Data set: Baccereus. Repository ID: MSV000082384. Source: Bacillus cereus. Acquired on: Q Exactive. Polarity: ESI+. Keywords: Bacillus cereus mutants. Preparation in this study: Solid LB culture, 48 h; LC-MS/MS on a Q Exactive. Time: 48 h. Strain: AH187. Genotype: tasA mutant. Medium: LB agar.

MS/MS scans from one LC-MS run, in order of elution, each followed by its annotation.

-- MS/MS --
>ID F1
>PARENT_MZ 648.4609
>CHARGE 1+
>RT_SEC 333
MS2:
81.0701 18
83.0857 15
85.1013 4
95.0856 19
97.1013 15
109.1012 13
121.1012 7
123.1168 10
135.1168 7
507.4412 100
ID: Lipid: PE 29:1 (C34H66NO8P, [M+H]+).
Assigned peaks: 81.0701 C6H9+; 83.0857 C6H11+; 85.1013 C6H13+; 95.0856 C7H11+; 97.1013 C7H13+; 109.1012 C8H13+; 121.1012 C9H13+; 123.1168 C9H15+; 135.1168 C10H15+; 507.4412 C32H59O4+

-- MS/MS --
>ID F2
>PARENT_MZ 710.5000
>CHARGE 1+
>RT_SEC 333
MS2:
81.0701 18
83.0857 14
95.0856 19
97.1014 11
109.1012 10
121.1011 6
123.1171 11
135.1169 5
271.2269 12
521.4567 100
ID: Lipid: PG 30:1 (C36H69O10P, [M+NH4]+).
Assigned peaks: 81.0701 C6H9+; 83.0857 C6H11+; 95.0856 C7H11+; 97.1014 C7H13+; 109.1012 C8H13+; 121.1011 C9H13+; 123.1171 C9H15+; 135.1169 C10H15+; 271.2269 C16H31O3+; 521.4567 C33H61O4+

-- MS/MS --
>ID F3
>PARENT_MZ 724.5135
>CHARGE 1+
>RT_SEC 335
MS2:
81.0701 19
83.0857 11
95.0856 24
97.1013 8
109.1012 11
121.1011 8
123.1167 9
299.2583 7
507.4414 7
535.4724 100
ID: Level 3: PG 31:1 | C37H71O10P | [M+NH4]+.
Assigned peaks: 81.0701 C6H9+; 83.0857 C6H11+; 95.0856 C7H11+; 97.1013 C7H13+; 109.1012 C8H13+; 121.1011 C9H13+; 123.1167 C9H15+; 299.2583 C18H35O3+; 507.4414 C32H59O4+; 535.4724 C34H63O4+

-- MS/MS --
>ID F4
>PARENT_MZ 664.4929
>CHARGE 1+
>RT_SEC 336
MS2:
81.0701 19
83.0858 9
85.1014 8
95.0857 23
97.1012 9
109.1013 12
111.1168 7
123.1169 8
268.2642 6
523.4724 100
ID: Lipid: PE 30:0 (C35H70NO8P, [M+H]+).
Assigned peaks: 81.0701 C6H9+; 83.0858 C6H11+; 85.1014 C6H13+; 95.0857 C7H11+; 97.1012 C7H13+; 109.1013 C8H13+; 111.1168 C8H15+; 123.1169 C9H15+; 268.2642 C17H34NO+; 523.4724 C33H63O4+

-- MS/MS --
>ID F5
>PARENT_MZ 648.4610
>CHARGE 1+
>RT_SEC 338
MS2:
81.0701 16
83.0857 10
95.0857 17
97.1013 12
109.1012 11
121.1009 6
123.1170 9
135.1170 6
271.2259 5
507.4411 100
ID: Fragments are those of a phosphatidylethanolamine. Mass fits PE 29:1, C34H66NO8P, as [M+H]+.
Assigned peaks: 81.0701 C6H9+; 83.0857 C6H11+; 95.0857 C7H11+; 97.1013 C7H13+; 109.1012 C8H13+; 121.1009 C9H13+; 123.1170 C9H15+; 135.1170 C10H15+; 271.2259 C16H31O3+; 507.4411 C32H59O4+

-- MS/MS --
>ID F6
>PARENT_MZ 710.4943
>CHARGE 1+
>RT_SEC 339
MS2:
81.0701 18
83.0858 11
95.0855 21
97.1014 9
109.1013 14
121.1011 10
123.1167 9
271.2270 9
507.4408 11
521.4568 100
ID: [M+NH4]+ of PG 30:1, C36H69O10P (rule-based lipid annotation). Sum composition; the individual chains are not resolved.
Assigned peaks: 81.0701 C6H9+; 83.0858 C6H11+; 95.0855 C7H11+; 97.1014 C7H13+; 109.1013 C8H13+; 121.1011 C9H13+; 123.1167 C9H15+; 271.2270 C16H31O3+; 507.4408 C32H59O4+; 521.4568 C33H61O4+

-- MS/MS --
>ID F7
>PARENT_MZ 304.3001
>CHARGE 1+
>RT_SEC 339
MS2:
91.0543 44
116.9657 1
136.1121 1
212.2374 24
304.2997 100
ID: The ion is C21H38N+. Likely class: Benzene and substituted derivatives. Estimated probability 1.00.
Assigned peaks: 91.0543 C7H7+; 212.2374 C14H30N+ (C7H8 lost); 304.2997 C21H38N+ precursor

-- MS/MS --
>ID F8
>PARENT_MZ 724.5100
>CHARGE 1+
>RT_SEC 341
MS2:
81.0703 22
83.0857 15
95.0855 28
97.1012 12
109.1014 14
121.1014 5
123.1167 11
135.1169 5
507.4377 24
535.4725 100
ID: [M+NH4]+ of PG 31:1, C37H71O10P (rule-based lipid annotation).
Assigned peaks: 81.0703 C6H9+; 83.0857 C6H11+; 95.0855 C7H11+; 97.1012 C7H13+; 109.1014 C8H13+; 121.1014 C9H13+; 123.1167 C9H15+; 135.1169 C10H15+; 535.4725 C34H63O4+

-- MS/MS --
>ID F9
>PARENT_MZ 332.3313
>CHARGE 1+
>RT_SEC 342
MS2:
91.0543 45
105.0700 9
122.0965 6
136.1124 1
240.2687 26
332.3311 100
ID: The ion is C23H42N+. Estimated probability 1.00.
Assigned peaks: 91.0543 C7H7+; 105.0700 C8H9+; 122.0965 C8H12N+; 240.2687 C16H34N+ (C7H8 lost); 332.3311 C23H42N+ precursor

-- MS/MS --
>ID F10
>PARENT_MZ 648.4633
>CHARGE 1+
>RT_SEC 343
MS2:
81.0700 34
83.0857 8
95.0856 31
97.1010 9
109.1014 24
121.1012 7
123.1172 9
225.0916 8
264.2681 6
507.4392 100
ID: PE 29:1, C34H66NO8P, [M+H]+; phosphatidylethanolamine by its class-specific fragments.
Assigned peaks: 81.0700 C6H9+; 83.0857 C6H11+; 95.0856 C7H11+; 97.1010 C7H13+; 109.1014 C8H13+; 121.1012 C9H13+; 123.1172 C9H15+; 225.0916 C15H13O2+; 264.2681 C18H34N+; 507.4392 C32H59O4+

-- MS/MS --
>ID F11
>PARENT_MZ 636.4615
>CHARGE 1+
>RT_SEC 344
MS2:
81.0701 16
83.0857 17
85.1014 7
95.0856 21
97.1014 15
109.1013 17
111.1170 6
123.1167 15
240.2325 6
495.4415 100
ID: PE 28:0, C33H66NO8P, [M+H]+; phosphatidylethanolamine by its class-specific fragments.
Assigned peaks: 81.0701 C6H9+; 83.0857 C6H11+; 85.1014 C6H13+; 95.0856 C7H11+; 97.1014 C7H13+; 109.1013 C8H13+; 111.1170 C8H15+; 123.1167 C9H15+; 240.2325 C15H30NO+; 495.4415 C31H59O4+

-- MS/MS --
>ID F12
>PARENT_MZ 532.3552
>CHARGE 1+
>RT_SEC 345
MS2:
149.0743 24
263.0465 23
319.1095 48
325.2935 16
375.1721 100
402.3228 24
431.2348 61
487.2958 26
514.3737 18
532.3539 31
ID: No annotation.

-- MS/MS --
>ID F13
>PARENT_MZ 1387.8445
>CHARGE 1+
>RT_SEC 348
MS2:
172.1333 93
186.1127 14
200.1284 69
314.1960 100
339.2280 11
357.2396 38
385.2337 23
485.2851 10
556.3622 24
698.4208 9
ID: No confident match or formula.

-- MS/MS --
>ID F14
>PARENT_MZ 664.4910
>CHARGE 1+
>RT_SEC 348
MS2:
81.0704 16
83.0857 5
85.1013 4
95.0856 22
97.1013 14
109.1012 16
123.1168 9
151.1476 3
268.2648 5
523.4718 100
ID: Lipid: PE 30:0 (C35H70NO8P, [M+H]+).
Assigned peaks: 81.0704 C6H9+; 83.0857 C6H11+; 85.1013 C6H13+; 95.0856 C7H11+; 97.1013 C7H13+; 109.1012 C8H13+; 123.1168 C9H15+; 268.2648 C17H34NO+; 523.4718 C33H63O4+

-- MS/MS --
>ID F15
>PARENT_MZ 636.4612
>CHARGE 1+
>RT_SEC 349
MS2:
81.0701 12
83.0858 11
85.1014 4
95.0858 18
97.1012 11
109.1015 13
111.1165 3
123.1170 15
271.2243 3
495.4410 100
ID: Fragments are those of a phosphatidylethanolamine. Mass fits PE 28:0, C33H66NO8P, as [M+H]+.
Assigned peaks: 81.0701 C6H9+; 83.0858 C6H11+; 85.1014 C6H13+; 95.0858 C7H11+; 97.1012 C7H13+; 109.1015 C8H13+; 123.1170 C9H15+; 495.4410 C31H59O4+

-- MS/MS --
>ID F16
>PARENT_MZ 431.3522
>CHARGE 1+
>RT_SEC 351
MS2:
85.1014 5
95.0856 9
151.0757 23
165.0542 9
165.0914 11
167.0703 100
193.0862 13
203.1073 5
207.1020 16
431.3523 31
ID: Tentative composition C28H47O3+. Estimated probability 0.72.
Assigned peaks: 85.1014 C6H13+; 95.0856 C7H11+; 151.0757 C9H11O2+; 165.0542 C9H9O3+; 165.0914 C10H13O2+; 167.0703 C9H11O3+; 193.0862 C11H13O3+; 203.1073 C13H15O2+; 207.1020 C12H15O3+; 431.3523 C28H47O3+ precursor

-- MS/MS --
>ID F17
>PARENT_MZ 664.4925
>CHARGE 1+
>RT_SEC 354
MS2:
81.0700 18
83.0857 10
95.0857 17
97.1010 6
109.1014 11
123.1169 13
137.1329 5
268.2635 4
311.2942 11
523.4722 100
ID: phosphatidylethanolamine; PE 30:0; C35H70NO8P; [M+H]+.
Assigned peaks: 81.0700 C6H9+; 83.0857 C6H11+; 95.0857 C7H11+; 97.1010 C7H13+; 109.1014 C8H13+; 123.1169 C9H15+; 137.1329 C10H17+; 311.2942 C20H39O2+; 523.4722 C33H63O4+

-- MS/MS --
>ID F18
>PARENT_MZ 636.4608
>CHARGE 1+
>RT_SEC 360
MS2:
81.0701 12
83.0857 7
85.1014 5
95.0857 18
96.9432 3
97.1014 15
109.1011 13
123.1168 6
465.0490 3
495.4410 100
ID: [M+H]+ of PE 28:0, C33H66NO8P (rule-based lipid annotation).
Assigned peaks: 81.0701 C6H9+; 83.0857 C6H11+; 85.1014 C6H13+; 95.0857 C7H11+; 97.1014 C7H13+; 109.1011 C8H13+; 123.1168 C9H15+; 495.4410 C31H59O4+

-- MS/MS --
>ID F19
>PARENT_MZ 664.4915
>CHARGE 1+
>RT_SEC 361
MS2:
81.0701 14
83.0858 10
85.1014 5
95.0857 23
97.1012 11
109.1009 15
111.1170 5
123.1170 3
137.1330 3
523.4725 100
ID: Level 3: PE 30:0 | C35H70NO8P | [M+H]+.
Assigned peaks: 81.0701 C6H9+; 83.0858 C6H11+; 85.1014 C6H13+; 95.0857 C7H11+; 97.1012 C7H13+; 109.1009 C8H13+; 111.1170 C8H15+; 523.4725 C33H63O4+

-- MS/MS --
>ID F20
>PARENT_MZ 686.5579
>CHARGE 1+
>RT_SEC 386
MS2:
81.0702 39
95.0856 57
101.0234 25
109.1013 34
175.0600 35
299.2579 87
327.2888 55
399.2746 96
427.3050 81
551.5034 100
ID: Ion C39H76NO8+, likely [M+NH4]+ of C39H72O8; structure open. Estimated probability 0.99.
Assigned peaks: 81.0702 C6H9+; 95.0856 C7H11+; 101.0234 C4H5O3+; 109.1013 C8H13+; 175.0600 C7H11O5+; 299.2579 C18H35O3+; 327.2888 C20H39O3+; 399.2746 C22H39O6+; 427.3050 C24H43O6+; 551.5034 C35H67O4+

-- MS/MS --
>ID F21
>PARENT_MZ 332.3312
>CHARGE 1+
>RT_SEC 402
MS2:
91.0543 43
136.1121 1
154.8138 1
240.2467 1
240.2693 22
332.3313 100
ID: Benzyl-dimethyl-tetradecylammonium, CCCCCCCCCCCCCC[N+](C)(C)Cc1ccccc1 or a close isomer (C23H42N, [M]+). Likely class: Benzene and substituted derivatives. Estimated probability 0.96.
Assigned peaks: 91.0543 C7H7+; 240.2693 C16H34N+ (C7H8 lost); 332.3313 C23H42N+ precursor
Chance of each structure for C23H42N [M]+: 49% Benzyl-dimethyl-tetradecylammonium, CCCCCCCCCCCCCC[N+](C)(C)Cc1ccccc1; 51% none of these

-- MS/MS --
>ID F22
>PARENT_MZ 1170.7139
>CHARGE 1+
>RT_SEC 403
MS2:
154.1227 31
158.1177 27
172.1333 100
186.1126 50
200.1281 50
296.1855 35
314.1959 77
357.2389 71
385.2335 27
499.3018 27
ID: Ion C57H100N7O18+, likely [M+NH4]+ of C57H96N6O18; structure open. Estimated probability 0.95.
Assigned peaks: 154.1227 C9H16NO+; 158.1177 C8H16NO2+; 172.1333 C9H18NO2+; 186.1126 C9H16NO3+; 200.1281 C10H18NO3+; 296.1855 C16H26NO4+; 314.1959 C16H28NO5+
Chance of each structure for C57H96N6O18 [M+NH4]+: 30% Cereulide, CC(C)CC1OC(=O)C(C(C)C)N=C(O)C(C(C)C)OC(=O)C(C)N=C(O)C(CC(C)C)OC(=O)C(C(C)C)N=C(O)C(C(C)C)OC(=O)C(C)N=C(O)C(CC(C)C)OC(=O)C(C(C)C)N=C(O)C(C(C)C)OC(=O)C(C)N=C1O; 70% none of these

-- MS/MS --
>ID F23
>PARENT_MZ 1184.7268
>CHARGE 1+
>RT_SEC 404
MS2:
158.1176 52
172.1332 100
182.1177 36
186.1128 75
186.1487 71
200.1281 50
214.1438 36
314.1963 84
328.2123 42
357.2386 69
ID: Ion C58H102N7O18+, likely [M+NH4]+ of C58H98N6O18; structure open. Estimated probability 0.97.
Assigned peaks: 158.1176 C8H16NO2+; 172.1332 C9H18NO2+; 182.1177 C10H16NO2+; 186.1128 C9H16NO3+; 186.1487 C10H20NO2+; 200.1281 C10H18NO3+; 214.1438 C11H20NO3+; 314.1963 C16H28NO5+
Chance of each structure for C58H98N6O18 [M+NH4]+: 12% CC(C)CC1NC(=O)C(C(C)C)OC(=O)C(C)NC(=O)C(CC(C)C)OC(=O)C(C(C)C)NC(=O)C(C(C)C)OC(=O)C(C)NC(=O)C(CC(C)C)OC(=O)C(C(C)C)NC(=O)C(C(C)C)OC(=O)C(C)NC(=O)C(CC(C)C)OC1=O; 9% CC(C)CC1OC(=O)C(C)NC(=O)C(CC(C)C)OC(=O)C(C(C)C)NC(=O)C(C(C)C)OC(=O)C(C)NC(=O)C(CC(C)C)OC(=O)C(C(C)C)NC(=O)C(C(C)C)OC(=O)C(C)NC(=O)C(CC(C)C)OC(=O)C(C(C)C)NC1=O; 4% Homocereulide, CCC(C)C1OC(=O)C(C)NC(=O)C(CC(C)C)OC(=O)C(C(C)C)NC(=O)C(C(C)C)OC(=O)C(C)NC(=O)C(CC(C)C)OC(=O)C(C(C)C)NC(=O)C(C(C)C)OC(=O)C(C)NC(=O)C(CC(C)C)OC(=O)C(C(C)C)NC1=O; 75% none of these

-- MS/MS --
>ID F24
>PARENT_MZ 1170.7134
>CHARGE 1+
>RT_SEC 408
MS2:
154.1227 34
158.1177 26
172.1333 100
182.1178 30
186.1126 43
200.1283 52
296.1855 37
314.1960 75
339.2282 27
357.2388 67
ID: Ion C57H100N7O18+, likely [M+NH4]+ of C57H96N6O18; structure open. Estimated probability 0.95.
Assigned peaks: 154.1227 C9H16NO+; 158.1177 C8H16NO2+; 172.1333 C9H18NO2+; 182.1178 C10H16NO2+; 186.1126 C9H16NO3+; 200.1283 C10H18NO3+; 296.1855 C16H26NO4+; 314.1960 C16H28NO5+
Chance of each structure for C57H96N6O18 [M+NH4]+: 30% Cereulide, CC(C)CC1OC(=O)C(C(C)C)N=C(O)C(C(C)C)OC(=O)C(C)N=C(O)C(CC(C)C)OC(=O)C(C(C)C)N=C(O)C(C(C)C)OC(=O)C(C)N=C(O)C(CC(C)C)OC(=O)C(C(C)C)N=C(O)C(C(C)C)OC(=O)C(C)N=C1O; 70% none of these

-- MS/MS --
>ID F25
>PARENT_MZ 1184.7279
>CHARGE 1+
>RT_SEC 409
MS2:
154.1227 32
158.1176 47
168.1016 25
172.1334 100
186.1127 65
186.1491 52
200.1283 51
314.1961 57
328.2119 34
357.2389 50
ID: Ion C58H102N7O18+, likely [M+NH4]+ of C58H98N6O18; structure open. Estimated probability 0.97.
Assigned peaks: 154.1227 C9H16NO+; 158.1176 C8H16NO2+; 168.1016 C9H14NO2+; 172.1334 C9H18NO2+; 186.1127 C9H16NO3+; 186.1491 C10H20NO2+; 200.1283 C10H18NO3+; 314.1961 C16H28NO5+; 328.2119 C17H30NO5+
Chance of each structure for C58H98N6O18 [M+NH4]+: 12% CC(C)CC1NC(=O)C(C(C)C)OC(=O)C(C)NC(=O)C(CC(C)C)OC(=O)C(C(C)C)NC(=O)C(C(C)C)OC(=O)C(C)NC(=O)C(CC(C)C)OC(=O)C(C(C)C)NC(=O)C(C(C)C)OC(=O)C(C)NC(=O)C(CC(C)C)OC1=O; 9% CC(C)CC1OC(=O)C(C)NC(=O)C(CC(C)C)OC(=O)C(C(C)C)NC(=O)C(C(C)C)OC(=O)C(C)NC(=O)C(CC(C)C)OC(=O)C(C(C)C)NC(=O)C(C(C)C)OC(=O)C(C)NC(=O)C(CC(C)C)OC(=O)C(C(C)C)NC1=O; 4% Homocereulide, CCC(C)C1OC(=O)C(C)NC(=O)C(CC(C)C)OC(=O)C(C(C)C)NC(=O)C(C(C)C)OC(=O)C(C)NC(=O)C(CC(C)C)OC(=O)C(C(C)C)NC(=O)C(C(C)C)OC(=O)C(C)NC(=O)C(CC(C)C)OC(=O)C(C(C)C)NC1=O; 75% none of these

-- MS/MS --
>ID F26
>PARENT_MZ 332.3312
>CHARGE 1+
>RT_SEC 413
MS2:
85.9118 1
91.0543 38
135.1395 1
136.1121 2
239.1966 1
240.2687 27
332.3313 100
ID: Benzyl-dimethyl-tetradecylammonium, CCCCCCCCCCCCCC[N+](C)(C)Cc1ccccc1 or a close isomer (C23H42N, [M]+). Likely class: Benzene and substituted derivatives. Estimated probability 0.96.
Assigned peaks: 91.0543 C7H7+; 136.1121 C9H14N+; 240.2687 C16H34N+ (C7H8 lost); 332.3313 C23H42N+ precursor
Chance of each structure for C23H42N [M]+: 49% Benzyl-dimethyl-tetradecylammonium, CCCCCCCCCCCCCC[N+](C)(C)Cc1ccccc1; 51% none of these

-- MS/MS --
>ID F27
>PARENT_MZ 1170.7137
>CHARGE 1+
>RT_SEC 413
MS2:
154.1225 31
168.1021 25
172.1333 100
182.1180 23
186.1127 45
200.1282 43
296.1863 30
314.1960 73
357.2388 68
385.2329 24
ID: Ion C57H100N7O18+, likely [M+NH4]+ of C57H96N6O18; structure open. Estimated probability 0.95.
Assigned peaks: 154.1225 C9H16NO+; 168.1021 C9H14NO2+; 172.1333 C9H18NO2+; 182.1180 C10H16NO2+; 186.1127 C9H16NO3+; 200.1282 C10H18NO3+; 314.1960 C16H28NO5+; 385.2329 C19H33N2O6+
Chance of each structure for C57H96N6O18 [M+NH4]+: 30% Cereulide, CC(C)CC1OC(=O)C(C(C)C)N=C(O)C(C(C)C)OC(=O)C(C)N=C(O)C(CC(C)C)OC(=O)C(C(C)C)N=C(O)C(C(C)C)OC(=O)C(C)N=C(O)C(CC(C)C)OC(=O)C(C(C)C)N=C(O)C(C(C)C)OC(=O)C(C)N=C1O; 70% none of these

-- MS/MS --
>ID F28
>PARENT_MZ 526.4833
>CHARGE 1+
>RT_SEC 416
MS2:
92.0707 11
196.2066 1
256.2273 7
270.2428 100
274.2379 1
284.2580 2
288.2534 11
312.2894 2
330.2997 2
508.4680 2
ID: The ion is C32H64NO4+. Estimated probability 1.00.
Assigned peaks: 92.0707 C3H10NO2+; 256.2273 C15H30NO2+; 270.2428 C16H32NO2+; 288.2534 C16H34NO3+

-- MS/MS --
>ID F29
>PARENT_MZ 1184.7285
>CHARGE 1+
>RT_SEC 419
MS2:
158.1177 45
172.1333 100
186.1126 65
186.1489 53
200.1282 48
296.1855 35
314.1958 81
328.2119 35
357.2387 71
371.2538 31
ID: Ion C58H102N7O18+, likely [M+NH4]+ of C58H98N6O18; structure open. Estimated probability 0.97.
Assigned peaks: 158.1177 C8H16NO2+; 172.1333 C9H18NO2+; 186.1126 C9H16NO3+; 186.1489 C10H20NO2+; 200.1282 C10H18NO3+; 296.1855 C16H26NO4+; 314.1958 C16H28NO5+; 328.2119 C17H30NO5+; 371.2538 C19H35N2O5+
Chance of each structure for C58H98N6O18 [M+NH4]+: 12% CC(C)CC1NC(=O)C(C(C)C)OC(=O)C(C)NC(=O)C(CC(C)C)OC(=O)C(C(C)C)NC(=O)C(C(C)C)OC(=O)C(C)NC(=O)C(CC(C)C)OC(=O)C(C(C)C)NC(=O)C(C(C)C)OC(=O)C(C)NC(=O)C(CC(C)C)OC1=O; 9% CC(C)CC1OC(=O)C(C)NC(=O)C(CC(C)C)OC(=O)C(C(C)C)NC(=O)C(C(C)C)OC(=O)C(C)NC(=O)C(CC(C)C)OC(=O)C(C(C)C)NC(=O)C(C(C)C)OC(=O)C(C)NC(=O)C(CC(C)C)OC(=O)C(C(C)C)NC1=O; 4% Homocereulide, CCC(C)C1OC(=O)C(C)NC(=O)C(CC(C)C)OC(=O)C(C(C)C)NC(=O)C(C(C)C)OC(=O)C(C)NC(=O)C(CC(C)C)OC(=O)C(C(C)C)NC(=O)C(C(C)C)OC(=O)C(C)NC(=O)C(CC(C)C)OC(=O)C(C(C)C)NC1=O; 75% none of these

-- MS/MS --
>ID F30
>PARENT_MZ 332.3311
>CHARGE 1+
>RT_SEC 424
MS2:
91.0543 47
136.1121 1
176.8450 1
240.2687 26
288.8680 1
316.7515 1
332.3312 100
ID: Benzyl-dimethyl-tetradecylammonium, CCCCCCCCCCCCCC[N+](C)(C)Cc1ccccc1 or a close isomer (C23H42N, [M]+). Likely class: Benzene and substituted derivatives. Estimated probability 0.96.
Assigned peaks: 91.0543 C7H7+; 240.2687 C16H34N+ (C7H8 lost); 332.3312 C23H42N+ precursor
Chance of each structure for C23H42N [M]+: 49% Benzyl-dimethyl-tetradecylammonium, CCCCCCCCCCCCCC[N+](C)(C)Cc1ccccc1; 51% none of these

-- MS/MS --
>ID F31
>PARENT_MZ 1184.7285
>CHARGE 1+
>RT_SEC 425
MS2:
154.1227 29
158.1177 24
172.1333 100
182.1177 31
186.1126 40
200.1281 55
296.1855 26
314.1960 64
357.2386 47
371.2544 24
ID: Ion C58H102N7O18+, likely [M+NH4]+ of C58H98N6O18; structure open. Estimated probability 0.97.
Assigned peaks: 154.1227 C9H16NO+; 158.1177 C8H16NO2+; 172.1333 C9H18NO2+; 182.1177 C10H16NO2+; 186.1126 C9H16NO3+; 200.1281 C10H18NO3+; 296.1855 C16H26NO4+; 314.1960 C16H28NO5+
Chance of each structure for C58H98N6O18 [M+NH4]+: 12% CC(C)CC1NC(=O)C(C(C)C)OC(=O)C(C)NC(=O)C(CC(C)C)OC(=O)C(C(C)C)NC(=O)C(C(C)C)OC(=O)C(C)NC(=O)C(CC(C)C)OC(=O)C(C(C)C)NC(=O)C(C(C)C)OC(=O)C(C)NC(=O)C(CC(C)C)OC1=O; 9% CC(C)CC1OC(=O)C(C)NC(=O)C(CC(C)C)OC(=O)C(C(C)C)NC(=O)C(C(C)C)OC(=O)C(C)NC(=O)C(CC(C)C)OC(=O)C(C(C)C)NC(=O)C(C(C)C)OC(=O)C(C)NC(=O)C(CC(C)C)OC(=O)C(C(C)C)NC1=O; 4% Homocereulide, CCC(C)C1OC(=O)C(C)NC(=O)C(CC(C)C)OC(=O)C(C(C)C)NC(=O)C(C(C)C)OC(=O)C(C)NC(=O)C(CC(C)C)OC(=O)C(C(C)C)NC(=O)C(C(C)C)OC(=O)C(C)NC(=O)C(CC(C)C)OC(=O)C(C(C)C)NC1=O; 75% none of these

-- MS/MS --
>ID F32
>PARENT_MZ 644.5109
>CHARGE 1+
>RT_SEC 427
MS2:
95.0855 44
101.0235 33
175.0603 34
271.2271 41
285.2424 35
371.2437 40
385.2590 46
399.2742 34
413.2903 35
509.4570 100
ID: Ion C36H70NO8+, likely [M+NH4]+ of C36H66O8; structure open. Likely class: Glycerolipids. Estimated probability 1.00.
Assigned peaks: 95.0855 C7H11+; 101.0235 C4H5O3+; 175.0603 C7H11O5+; 271.2271 C16H31O3+; 285.2424 C17H33O3+; 371.2437 C20H35O6+; 385.2590 C21H37O6+; 399.2742 C22H39O6+; 413.2903 C23H41O6+; 509.4570 C32H61O4+

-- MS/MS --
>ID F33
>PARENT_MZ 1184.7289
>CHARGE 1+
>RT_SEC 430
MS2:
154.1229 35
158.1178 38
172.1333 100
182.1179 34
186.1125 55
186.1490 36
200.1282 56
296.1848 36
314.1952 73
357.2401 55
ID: Ion C58H102N7O18+, likely [M+NH4]+ of C58H98N6O18; structure open. Estimated probability 0.97.
Assigned peaks: 154.1229 C9H16NO+; 158.1178 C8H16NO2+; 172.1333 C9H18NO2+; 182.1179 C10H16NO2+; 186.1125 C9H16NO3+; 186.1490 C10H20NO2+; 200.1282 C10H18NO3+
Chance of each structure for C58H98N6O18 [M+NH4]+: 12% CC(C)CC1NC(=O)C(C(C)C)OC(=O)C(C)NC(=O)C(CC(C)C)OC(=O)C(C(C)C)NC(=O)C(C(C)C)OC(=O)C(C)NC(=O)C(CC(C)C)OC(=O)C(C(C)C)NC(=O)C(C(C)C)OC(=O)C(C)NC(=O)C(CC(C)C)OC1=O; 9% CC(C)CC1OC(=O)C(C)NC(=O)C(CC(C)C)OC(=O)C(C(C)C)NC(=O)C(C(C)C)OC(=O)C(C)NC(=O)C(CC(C)C)OC(=O)C(C(C)C)NC(=O)C(C(C)C)OC(=O)C(C)NC(=O)C(CC(C)C)OC(=O)C(C(C)C)NC1=O; 4% Homocereulide, CCC(C)C1OC(=O)C(C)NC(=O)C(CC(C)C)OC(=O)C(C(C)C)NC(=O)C(C(C)C)OC(=O)C(C)NC(=O)C(CC(C)C)OC(=O)C(C(C)C)NC(=O)C(C(C)C)OC(=O)C(C)NC(=O)C(CC(C)C)OC(=O)C(C(C)C)NC1=O; 75% none of these

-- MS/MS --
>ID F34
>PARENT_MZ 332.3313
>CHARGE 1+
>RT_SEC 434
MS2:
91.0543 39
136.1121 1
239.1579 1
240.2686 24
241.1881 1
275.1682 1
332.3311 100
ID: Benzyl-dimethyl-tetradecylammonium, CCCCCCCCCCCCCC[N+](C)(C)Cc1ccccc1 or a close isomer (C23H42N, [M]+). Estimated probability 0.96.
Assigned peaks: 91.0543 C7H7+; 240.2686 C16H34N+ (C7H8 lost); 332.3311 C23H42N+ precursor
Chance of each structure for C23H42N [M]+: 49% Benzyl-dimethyl-tetradecylammonium, CCCCCCCCCCCCCC[N+](C)(C)Cc1ccccc1; 51% none of these

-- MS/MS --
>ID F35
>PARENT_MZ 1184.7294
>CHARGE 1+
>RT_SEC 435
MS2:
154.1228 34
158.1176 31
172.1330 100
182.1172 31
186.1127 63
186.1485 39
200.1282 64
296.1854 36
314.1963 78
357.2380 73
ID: Ion C58H102N7O18+, likely [M+NH4]+ of C58H98N6O18; structure open. Estimated probability 0.97.
Assigned peaks: 154.1228 C9H16NO+; 158.1176 C8H16NO2+; 172.1330 C9H18NO2+; 182.1172 C10H16NO2+; 186.1127 C9H16NO3+; 186.1485 C10H20NO2+; 200.1282 C10H18NO3+; 296.1854 C16H26NO4+; 314.1963 C16H28NO5+; 357.2380 C18H33N2O5+
Chance of each structure for C58H98N6O18 [M+NH4]+: 12% CC(C)CC1NC(=O)C(C(C)C)OC(=O)C(C)NC(=O)C(CC(C)C)OC(=O)C(C(C)C)NC(=O)C(C(C)C)OC(=O)C(C)NC(=O)C(CC(C)C)OC(=O)C(C(C)C)NC(=O)C(C(C)C)OC(=O)C(C)NC(=O)C(CC(C)C)OC1=O; 9% CC(C)CC1OC(=O)C(C)NC(=O)C(CC(C)C)OC(=O)C(C(C)C)NC(=O)C(C(C)C)OC(=O)C(C)NC(=O)C(CC(C)C)OC(=O)C(C(C)C)NC(=O)C(C(C)C)OC(=O)C(C)NC(=O)C(CC(C)C)OC(=O)C(C(C)C)NC1=O; 4% Homocereulide, CCC(C)C1OC(=O)C(C)NC(=O)C(CC(C)C)OC(=O)C(C(C)C)NC(=O)C(C(C)C)OC(=O)C(C)NC(=O)C(CC(C)C)OC(=O)C(C(C)C)NC(=O)C(C(C)C)OC(=O)C(C)NC(=O)C(CC(C)C)OC(=O)C(C(C)C)NC1=O; 75% none of these

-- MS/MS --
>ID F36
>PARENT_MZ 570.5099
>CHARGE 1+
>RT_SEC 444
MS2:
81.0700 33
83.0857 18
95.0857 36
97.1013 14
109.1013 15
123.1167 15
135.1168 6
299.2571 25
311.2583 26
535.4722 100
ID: Head-group and chain ions give diacylglycerol: DG 15:0_16:1, C34H64O5, [M+NH4]+. Chain lengths come from the fragments; sn-positions and double-bond positions are open.
Assigned peaks: 81.0700 C6H9+; 83.0857 C6H11+; 95.0857 C7H11+; 97.1013 C7H13+; 109.1013 C8H13+; 123.1167 C9H15+; 135.1168 C10H15+; 299.2571 C18H35O3+; 311.2583 C19H35O3+; 535.4722 C34H63O4+ (H2O + NH3 lost)

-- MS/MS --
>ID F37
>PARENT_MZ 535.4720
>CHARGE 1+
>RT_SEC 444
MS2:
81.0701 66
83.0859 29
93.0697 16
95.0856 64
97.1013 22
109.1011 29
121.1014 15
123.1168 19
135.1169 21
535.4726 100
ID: The ion is C34H63O4+. Estimated probability 0.99.
Assigned peaks: 81.0701 C6H9+; 83.0859 C6H11+; 93.0697 C7H9+; 95.0856 C7H11+; 97.1013 C7H13+; 109.1011 C8H13+; 121.1014 C9H13+; 123.1168 C9H15+; 135.1169 C10H15+; 535.4726 C34H63O4+ precursor

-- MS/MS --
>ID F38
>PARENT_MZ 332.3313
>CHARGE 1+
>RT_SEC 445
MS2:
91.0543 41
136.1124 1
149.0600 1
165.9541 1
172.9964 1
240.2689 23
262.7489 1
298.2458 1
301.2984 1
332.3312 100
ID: The ion is C23H42N+. Estimated probability 1.00.
Assigned peaks: 91.0543 C7H7+; 240.2689 C16H34N+ (C7H8 lost); 332.3312 C23H42N+ precursor
